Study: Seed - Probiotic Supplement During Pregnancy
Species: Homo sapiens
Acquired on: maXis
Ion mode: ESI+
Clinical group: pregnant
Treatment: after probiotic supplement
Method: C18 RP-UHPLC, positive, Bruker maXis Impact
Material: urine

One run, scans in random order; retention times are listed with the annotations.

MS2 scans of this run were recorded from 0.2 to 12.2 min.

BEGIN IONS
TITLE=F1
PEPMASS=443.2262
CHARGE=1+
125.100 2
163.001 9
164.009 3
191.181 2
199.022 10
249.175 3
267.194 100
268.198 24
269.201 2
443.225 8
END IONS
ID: Likely formula C20H36O9 ([M+Na]+, ion C20H36NaO9+). Estimated probability 0.90. Elutes at 5.0 min.
Annotated peaks: 199.022 C6H8NaO6+; 267.194 C14H28NaO3+; 443.225 C20H36NaO9+ (precursor)

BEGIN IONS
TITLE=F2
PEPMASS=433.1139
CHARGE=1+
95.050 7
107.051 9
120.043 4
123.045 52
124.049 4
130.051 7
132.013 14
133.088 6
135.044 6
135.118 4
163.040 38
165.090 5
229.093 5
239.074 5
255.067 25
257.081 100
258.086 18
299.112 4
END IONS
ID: Ion formula C21H21O10+; adduct and structure open. Class: Isoflavonoids. Estimated probability 1.00. Elutes at 3.1 min.
Annotated peaks: 95.050 C6H7O+; 107.051 C7H7O+; 123.045 C7H7O2+; 133.088 C6H13O3+; 135.044 C8H7O2+; 135.118 C10H15+; 163.040 C9H7O3+; 239.074 C15H11O3+; 255.067 C15H11O4+; 257.081 C15H13O4+

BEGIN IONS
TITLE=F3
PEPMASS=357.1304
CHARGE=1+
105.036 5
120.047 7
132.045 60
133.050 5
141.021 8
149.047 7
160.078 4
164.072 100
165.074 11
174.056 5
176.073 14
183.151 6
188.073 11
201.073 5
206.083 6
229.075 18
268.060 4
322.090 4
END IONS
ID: Likely formula C15H17NO8 ([M+NH4]+, ion C15H21N2O8+). Estimated probability 0.95. Elutes at 1.5 min.
Annotated peaks: 132.045 C8H6NO+; 141.021 C6H5O4+; 149.047 C5H9O5+; 164.072 C9H10NO2+; 174.056 C10H8NO2+; 176.073 C10H10NO2+; 188.073 C11H10NO2+; 201.073 C4H13N2O7+; 206.083 C11H12NO3+
Ranked candidates for C15H17NO8 [M+NH4]+: 6-Hydroxy-5-methoxyindole glucuronide, COc1cc2cc[nH]c2cc1OC1OC(C(=O)O)C(O)C(O)C1O, p=10%; 5-Hydroxy-6-methoxyindole glucuronide, COc1cc2[nH]ccc2cc1OC1OC(C(=O)O)C(O)C(O)C1O, p=4%; none of these, p=86%

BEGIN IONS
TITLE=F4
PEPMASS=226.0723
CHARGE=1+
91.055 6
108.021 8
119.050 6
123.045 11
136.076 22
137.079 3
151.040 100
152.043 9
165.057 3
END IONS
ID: Likely formula C10H11NO5 ([M+H]+, ion C10H12NO5+). Estimated probability 0.99. Elutes at 1.2 min.
Annotated peaks: 91.055 C7H7+; 119.050 C8H7O+; 123.045 C7H7O2+; 136.076 C8H10NO+ loss of C2H2O4; 151.040 C8H7O3+ loss of C2H5NO2
Ranked candidates for C10H11NO5 [M+H]+: 3-Methoxy-4-hydroxyhippuric acid, COc1cc(C(=O)NCC(=O)O)ccc1O, p=10%; none of these, p=90%

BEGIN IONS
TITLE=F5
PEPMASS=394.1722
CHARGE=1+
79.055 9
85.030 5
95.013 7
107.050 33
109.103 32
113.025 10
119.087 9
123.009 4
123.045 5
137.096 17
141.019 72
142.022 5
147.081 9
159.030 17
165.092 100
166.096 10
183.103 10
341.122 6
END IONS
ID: Likely formula C16H24O10 ([M+NH4]+, ion C16H28NO10+). Estimated probability 0.99. Elutes at 2.3 min.
Annotated peaks: 79.055 C6H7+; 85.030 C4H5O2+; 95.013 C5H3O2+; 107.050 C7H7O+; 109.103 C8H13+; 113.025 C5H5O3+; 119.087 C9H11+; 123.045 C7H7O2+; 137.096 C9H13O+; 141.019 C6H5O4+; 147.081 C10H11O+; 159.030 C6H7O5+; 165.092 C10H13O2+; 183.103 C10H15O3+

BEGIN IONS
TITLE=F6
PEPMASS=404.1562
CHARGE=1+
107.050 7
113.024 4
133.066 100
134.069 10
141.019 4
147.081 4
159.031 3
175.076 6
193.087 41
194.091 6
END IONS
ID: Likely formula C17H22O10 ([M+NH4]+, ion C17H26NO10+). Estimated probability 1.00. Elutes at 1.3 min.
Annotated peaks: 107.050 C7H7O+; 113.024 C5H5O3+; 133.066 C9H9O+; 141.019 C6H5O4+; 147.081 C10H11O+; 175.076 C11H11O2+; 193.087 C11H13O3+
Ranked candidates for C17H22O10 [M+NH4]+: O=C(CCC(O)Cc1cccc(O)c1)OC1OC(C(=O)O)C(O)C(O)C1O, p=14%; none of these, p=86%

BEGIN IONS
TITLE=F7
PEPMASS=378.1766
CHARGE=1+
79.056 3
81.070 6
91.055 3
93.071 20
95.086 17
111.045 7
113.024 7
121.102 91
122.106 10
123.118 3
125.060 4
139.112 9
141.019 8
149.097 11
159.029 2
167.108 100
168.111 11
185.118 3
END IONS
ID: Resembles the [M+NH4]+ spectrum of [(2S,3R,4S,5S,6R)-3,4,5-trihydroxy-6-(hydroxymethyl)oxan-2-yl] (2E,6E)-8-hydroxy-2,6-dimethylocta-2,6-dienoate (CC(=CCO)CCC=C(C)C(=O)OC1OC(CO)C(O)C(O)C1O, m/z 364.1966); the precursor differs by +O -H2. (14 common, 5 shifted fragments) Likely C16H24O9, observed as [M+NH4]+. Likely change: CH2 oxidized to a carbonyl. The link is tentative. Elutes at 3.4 min.
Annotated peaks: 79.056 C6H7+; 81.070 C6H9+; 91.055 C7H7+; 93.071 C7H9+; 95.086 C7H11+; 111.045 C6H7O2+; 121.102 C9H13+; 123.118 C9H15+; 125.060 C7H9O2+; 139.112 C9H15O+; 141.019 C6H5O4+; 149.097 C10H13O+; 159.029 C6H7O5+; 167.108 C10H15O2+; 185.118 C10H17O3+

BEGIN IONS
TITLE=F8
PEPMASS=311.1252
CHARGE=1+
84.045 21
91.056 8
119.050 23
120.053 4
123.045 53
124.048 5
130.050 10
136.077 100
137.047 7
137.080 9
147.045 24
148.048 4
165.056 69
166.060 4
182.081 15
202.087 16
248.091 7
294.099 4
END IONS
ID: [M+H]+, C14H18N2O6, NC(CCC(O)=NC(Cc1ccc(O)cc1)C(=O)O)C(=O)O, Glutamyltyrosine [level 2] Isomers are not excluded. Elutes at 0.6 min.
Annotated peaks: 84.045 C4H6NO+; 91.056 C7H7+ benzyl/tropylium; 119.050 C8H7O+; 123.045 C7H7O2+; 130.050 C5H8NO3+; 136.077 C8H10NO+ tyrosine immonium; 147.045 C9H7O2+; 165.056 C9H9O3+ (*C(Cc1ccc(O)cc1)C(=O)O); 182.081 C9H12NO3+; 202.087 C12H12NO2+; 294.099 C14H16NO6+ loss of NH3

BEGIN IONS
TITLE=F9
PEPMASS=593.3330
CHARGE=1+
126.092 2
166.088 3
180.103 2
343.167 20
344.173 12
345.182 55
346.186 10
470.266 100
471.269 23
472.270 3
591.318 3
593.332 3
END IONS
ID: Likely formula C33H44N4O6 ([M+H]+, ion C33H45N4O6+). Estimated probability 0.99. Elutes at 4.1 min.
Annotated peaks: 470.266 C26H36N3O5+; 593.332 C33H45N4O6+ (precursor)
Ranked candidates for C33H44N4O6 [M+H]+: Urobilinogen, CCC1=C(C)C(Cc2[nH]c(Cc3[nH]c(CC4NC(=O)C(C)=C4CC)c(C)c3CCC(=O)O)c(CCC(=O)O)c2C)NC1=O, p=49%; CCC1=C(C)C(Cc2[nH]c(Cc3[nH]c(CC4NC(=O)C(CC)=C4C)c(C)c3CCC(=O)O)c(CCC(=O)O)c2C)NC1=O, p=3%; CCC=C(C)C(Cc1[nH]c(C=C2N=C(CC3NC(=O)C(C)=C3CC)C(C)=C2CCC(=O)O)c(CCC(=O)O)c1C)NC=O, p=3%; none of these, p=45%

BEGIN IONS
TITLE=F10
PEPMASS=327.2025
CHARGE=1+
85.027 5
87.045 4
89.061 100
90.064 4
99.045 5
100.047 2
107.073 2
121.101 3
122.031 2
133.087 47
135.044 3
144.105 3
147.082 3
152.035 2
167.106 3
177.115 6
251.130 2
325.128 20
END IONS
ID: [M+H]+ of C14H30O8: heptaethylene glycol, OCCOCCOCCOCCOCCOCCOCCO. Estimated probability 0.97. Elutes at 2.7 min.
Annotated peaks: 87.045 C4H7O2+; 89.061 C4H9O2+ (*CCOCCO); 99.045 C5H7O2+; 133.087 C6H13O3+ (*CCOCCOCCO)
Ranked candidates for C14H30O8 [M+H]+: heptaethylene glycol, OCCOCCOCCOCCOCCOCCOCCO, p=97%; none of these, p=3%

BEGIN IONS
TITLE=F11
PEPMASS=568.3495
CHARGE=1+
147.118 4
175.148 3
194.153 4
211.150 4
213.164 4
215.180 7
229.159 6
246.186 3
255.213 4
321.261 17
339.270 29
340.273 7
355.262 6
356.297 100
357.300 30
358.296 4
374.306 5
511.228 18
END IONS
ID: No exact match. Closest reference: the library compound, CC(CCC(=O)O)C1CCC2C3CCC4CC(OC5OC(C(=O)O)C(O)C(O)C5O)CCC4(C)C3CC(O)C12C ([M+H]+ 569.3320), shifted by -0.9840 (+HN -O). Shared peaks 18, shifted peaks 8. Formula C30H49NO9, [M+H]+. The formula is firmer than the structure. Elutes at 4.9 min.
Annotated peaks: 147.118 C11H15+; 175.148 C13H19+; 211.150 C16H19+; 215.180 C16H23+; 229.159 C16H21O+; 246.186 C16H24NO+; 339.270 C24H35O+; 356.297 C24H38NO+; 358.296 C20H40NO4+

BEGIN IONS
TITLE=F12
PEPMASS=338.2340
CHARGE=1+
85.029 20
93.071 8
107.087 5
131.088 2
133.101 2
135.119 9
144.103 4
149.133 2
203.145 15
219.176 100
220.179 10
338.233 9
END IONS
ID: Ion formula C19H32NO4+; adduct and structure open. Estimated probability 0.97. Elutes at 4.6 min.
Annotated peaks: 85.029 C4H5O2+; 93.071 C7H9+; 107.087 C8H11+; 135.119 C10H15+; 203.145 C14H19O+; 219.176 C15H23O+; 338.233 C19H32NO4+ (precursor)

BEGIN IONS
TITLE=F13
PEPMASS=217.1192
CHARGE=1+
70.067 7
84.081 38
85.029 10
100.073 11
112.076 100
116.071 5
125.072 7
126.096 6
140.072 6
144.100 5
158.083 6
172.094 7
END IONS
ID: Likely formula C9H16N2O4 ([M+H]+, ion C9H17N2O4+). Estimated probability 0.93. Elutes at 0.5 min.
Annotated peaks: 70.067 C4H8N+; 84.081 C5H10N+; 85.029 C4H5O2+; 112.076 C6H10NO+; 116.071 C5H10NO2+; 125.072 C6H9N2O+ loss of C3H8O3; 140.072 C7H10NO2+ loss of C2H7NO2; 158.083 C7H12NO3+ loss of C2H5NO
Ranked candidates for C9H16N2O4 [M+H]+: 2-acetamido-6-formamidohexanoic acid, CC(=O)NC(CCCCNC=O)C(=O)O (in silico), p=15%; 2,5-Bis(acetylamino)pentanoic acid, CC(=O)NCCCC(NC(C)=O)C(=O)O, p=3%; 6-acetamido-2-formamidohexanoic acid, CC(=O)NCCCCC(NC=O)C(=O)O, p=3%; none of these, p=79%

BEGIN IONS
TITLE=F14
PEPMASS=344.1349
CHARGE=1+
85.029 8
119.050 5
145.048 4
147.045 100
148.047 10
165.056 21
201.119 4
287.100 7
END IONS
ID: Ion formula C15H22NO8+; adduct and structure open. Class: Organooxygen compounds. Estimated probability 1.00. Elutes at 2.1 min.
Annotated peaks: 85.029 C4H5O2+; 119.050 C8H7O+; 147.045 C9H7O2+; 165.056 C9H9O3+

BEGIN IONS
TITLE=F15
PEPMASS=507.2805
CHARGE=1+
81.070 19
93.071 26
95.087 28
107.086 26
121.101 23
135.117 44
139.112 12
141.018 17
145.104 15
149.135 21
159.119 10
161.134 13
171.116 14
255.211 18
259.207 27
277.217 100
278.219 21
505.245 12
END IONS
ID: Likely formula C24H42O11 ([M+H]+, ion C24H43O11+). Estimated probability 0.95. Elutes at 4.0 min.
Annotated peaks: 81.070 C6H9+; 93.071 C7H9+; 95.087 C7H11+; 107.086 C8H11+; 121.101 C9H13+; 135.117 C10H15+; 139.112 C9H15O+; 141.018 C6H5O4+; 145.104 C11H13+; 159.119 C12H15+; 161.134 C12H17+; 255.211 C19H27+; 259.207 C18H27O+; 277.217 C18H29O2+

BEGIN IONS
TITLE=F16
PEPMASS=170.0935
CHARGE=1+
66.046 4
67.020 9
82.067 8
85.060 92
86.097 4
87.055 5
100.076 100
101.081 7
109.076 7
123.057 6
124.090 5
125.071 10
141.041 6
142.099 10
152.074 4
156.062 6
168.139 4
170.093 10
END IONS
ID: Likely formula C7H11N3O2 ([M+H]+, ion C7H12N3O2+). Estimated probability 0.91. Elutes at 0.4 min.
Annotated peaks: 82.067 C5H8N+ loss of C2H4N2O2; 87.055 C3H7N2O+ loss of C4H5NO; 100.076 C5H10NO+ loss of C2H2N2O; 109.076 C6H9N2+ loss of CH3NO2; 123.057 C6H7N2O+ loss of CH5NO; 125.071 C6H9N2O+ loss of CH3NO; 142.099 C6H12N3O+ loss of CO; 170.093 C7H12N3O2+ (precursor)

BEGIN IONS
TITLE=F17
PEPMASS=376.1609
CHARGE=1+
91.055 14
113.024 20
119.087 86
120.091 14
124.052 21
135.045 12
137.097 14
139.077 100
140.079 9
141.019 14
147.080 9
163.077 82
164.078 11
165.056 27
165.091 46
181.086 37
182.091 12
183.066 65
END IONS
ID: Likely formula C16H22O9 ([M+NH4]+, ion C16H26NO9+). Estimated probability 0.97. Elutes at 2.6 min.
Annotated peaks: 91.055 C7H7+; 113.024 C5H5O3+; 119.087 C9H11+; 135.045 C8H7O2+; 137.097 C9H13O+; 139.077 C8H11O2+; 141.019 C6H5O4+; 163.077 C10H11O2+; 165.056 C9H9O3+; 165.091 C10H13O2+; 181.086 C10H13O3+; 183.066 C9H11O4+

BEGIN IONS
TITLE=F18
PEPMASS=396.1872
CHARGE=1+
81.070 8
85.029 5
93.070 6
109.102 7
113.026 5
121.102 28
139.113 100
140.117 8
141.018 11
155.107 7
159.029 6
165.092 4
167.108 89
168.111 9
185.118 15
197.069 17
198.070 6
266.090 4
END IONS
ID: Likely formula C16H26O10 ([M+NH4]+, ion C16H30NO10+). Estimated probability 0.98. Elutes at 0.9 min.
Annotated peaks: 81.070 C6H9+; 85.029 C4H5O2+; 93.070 C7H9+; 109.102 C8H13+; 121.102 C9H13+; 139.113 C9H15O+; 141.018 C6H5O4+; 155.107 C9H15O2+; 159.029 C6H7O5+; 165.092 C10H13O2+; 167.108 C10H15O2+; 185.118 C10H17O3+; 197.069 C6H13O7+; 266.090 C9H16NO8+

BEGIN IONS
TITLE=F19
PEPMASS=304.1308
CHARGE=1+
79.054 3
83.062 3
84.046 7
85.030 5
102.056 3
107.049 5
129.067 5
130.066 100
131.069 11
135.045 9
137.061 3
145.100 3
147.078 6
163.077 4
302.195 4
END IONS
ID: Likely formula C15H17N3O4 ([M+H]+, ion C15H18N3O4+). Class: Carboxylic acids and derivatives. Estimated probability 0.94. Elutes at 2.7 min.
Annotated peaks: 84.046 C4H6NO+; 85.030 C4H5O2+; 107.049 C7H7O+; 129.067 C5H9N2O2+; 130.066 C9H8N+; 135.045 C8H7O2+; 147.078 C5H11N2O3+
Ranked candidates for C15H17N3O4 [M+H]+: indol-3-ylacetylglutamine, NC(=O)CCC(NC(=O)Cc1c[nH]c2ccccc12)C(=O)O, p=20%; NC(=O)C(CCC(=O)O)NC(=O)Cc1c[nH]c2ccccc12 (in silico), p=3%; none of these, p=77%

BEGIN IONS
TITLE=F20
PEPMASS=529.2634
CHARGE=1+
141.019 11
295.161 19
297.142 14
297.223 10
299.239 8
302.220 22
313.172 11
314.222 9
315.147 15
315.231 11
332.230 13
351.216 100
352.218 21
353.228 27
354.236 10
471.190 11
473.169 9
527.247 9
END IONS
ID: Likely formula C24H42O11 ([M+Na]+, ion C24H42NaO11+). Another ion of the same compound would help confirm this. Estimated probability 0.91. Elutes at 4.0 min.
Annotated peaks: 141.019 C6H5O4+; 299.239 C21H31O+; 315.147 C15H23O7+; 315.231 C19H32NaO2+; 351.216 C18H32NaO5+; 471.190 C20H32NaO11+ loss of C4H10

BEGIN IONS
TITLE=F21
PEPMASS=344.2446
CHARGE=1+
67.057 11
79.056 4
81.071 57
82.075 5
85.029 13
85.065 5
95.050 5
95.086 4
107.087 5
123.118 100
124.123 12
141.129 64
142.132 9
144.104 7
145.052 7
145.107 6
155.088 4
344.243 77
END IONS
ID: Ion formula C18H34NO5+; adduct and structure open. Estimated probability 0.99. Elutes at 4.3 min.
Annotated peaks: 81.071 C6H9+; 85.029 C4H5O2+; 85.065 C5H9O+; 95.050 C6H7O+; 107.087 C8H11+; 123.118 C9H15+; 141.129 C9H17O+; 144.104 C7H14NO2+; 344.243 C18H34NO5+ (precursor)

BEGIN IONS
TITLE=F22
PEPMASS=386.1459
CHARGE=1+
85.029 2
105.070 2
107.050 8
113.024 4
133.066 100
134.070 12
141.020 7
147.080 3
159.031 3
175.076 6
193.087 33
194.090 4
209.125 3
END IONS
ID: Likely formula C17H20O9 ([M+NH4]+, ion C17H24NO9+). Estimated probability 0.95. Elutes at 2.4 min.
Annotated peaks: 107.050 C7H7O+; 133.066 C9H9O+; 141.020 C6H5O4+; 175.076 C11H11O2+; 193.087 C11H13O3+

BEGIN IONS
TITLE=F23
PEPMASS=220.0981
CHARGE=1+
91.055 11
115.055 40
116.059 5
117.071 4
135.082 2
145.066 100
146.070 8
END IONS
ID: Ion formula C12H14NO3+; adduct and structure open. Estimated probability 1.00. Elutes at 4.0 min.
Annotated peaks: 91.055 C7H7+; 115.055 C9H7+; 117.071 C9H9+; 145.066 C10H9O+ loss of C2H5NO2

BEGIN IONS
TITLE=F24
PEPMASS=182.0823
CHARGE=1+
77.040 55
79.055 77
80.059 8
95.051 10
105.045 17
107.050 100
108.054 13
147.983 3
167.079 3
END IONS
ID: Ion formula C9H12NO3+; adduct and structure open. Possibly formed in the source. Estimated probability 1.00. Elutes at 2.2 min.
Annotated peaks: 77.040 C6H5+; 79.055 C6H7+; 107.050 C7H7O+ loss of C2H5NO2

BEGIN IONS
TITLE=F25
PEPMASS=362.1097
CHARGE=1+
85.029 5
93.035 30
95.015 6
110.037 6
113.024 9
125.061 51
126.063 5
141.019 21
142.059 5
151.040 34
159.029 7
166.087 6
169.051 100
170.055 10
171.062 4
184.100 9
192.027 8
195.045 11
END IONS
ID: Likely formula C14H16O10 ([M+NH4]+, ion C14H20NO10+). Estimated probability 0.95. Elutes at 0.6 min.
Annotated peaks: 85.029 C4H5O2+; 93.035 C6H5O+; 113.024 C5H5O3+; 125.061 C7H9O2+; 141.019 C6H5O4+; 151.040 C8H7O3+; 159.029 C6H7O5+; 166.087 C9H12NO2+; 169.051 C8H9O4+; 184.100 C9H14NO3+; 195.045 C13H7O2+
Ranked candidates for C14H16O10 [M+NH4]+: Vanillic acid 4-O-glucuronide, COc1cc(C(=O)O)ccc1OC1OC(C(=O)O)C(O)C(O)C1O, p=8%; Vanillic acid glucuronide, COc1cc(C(=O)OC2OC(C(=O)O)C(O)C(O)C2O)ccc1O, p=8%; Isovanillic acid glucuronide, COc1ccc(C(=O)OC2OC(C(=O)O)C(O)C(O)C2O)cc1O, p=3%; none of these, p=81%

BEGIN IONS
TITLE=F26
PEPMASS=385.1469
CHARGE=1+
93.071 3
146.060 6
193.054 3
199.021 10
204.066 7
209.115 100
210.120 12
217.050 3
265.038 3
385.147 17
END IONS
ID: Likely formula C16H26O9 ([M+Na]+, ion C16H26NaO9+). Estimated probability 0.95. Elutes at 2.2 min.
Annotated peaks: 199.021 C6H8NaO6+; 209.115 C10H18NaO3+; 385.147 C16H26NaO9+ (precursor)

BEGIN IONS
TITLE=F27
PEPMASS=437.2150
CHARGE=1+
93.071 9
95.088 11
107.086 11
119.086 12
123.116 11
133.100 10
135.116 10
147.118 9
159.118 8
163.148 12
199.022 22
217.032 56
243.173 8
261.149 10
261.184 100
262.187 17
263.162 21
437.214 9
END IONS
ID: Likely formula C21H34O8 ([M+Na]+, ion C21H34NaO8+). Estimated probability 0.95. Elutes at 4.4 min.
Annotated peaks: 93.071 C7H9+; 107.086 C8H11+; 119.086 C9H11+; 147.118 C11H15+; 159.118 C12H15+; 199.022 C6H8NaO6+; 217.032 C6H10NaO7+; 243.173 C15H24NaO+; 261.184 C15H26NaO2+; 263.162 C14H24NaO3+; 437.214 C21H34NaO8+ (precursor)
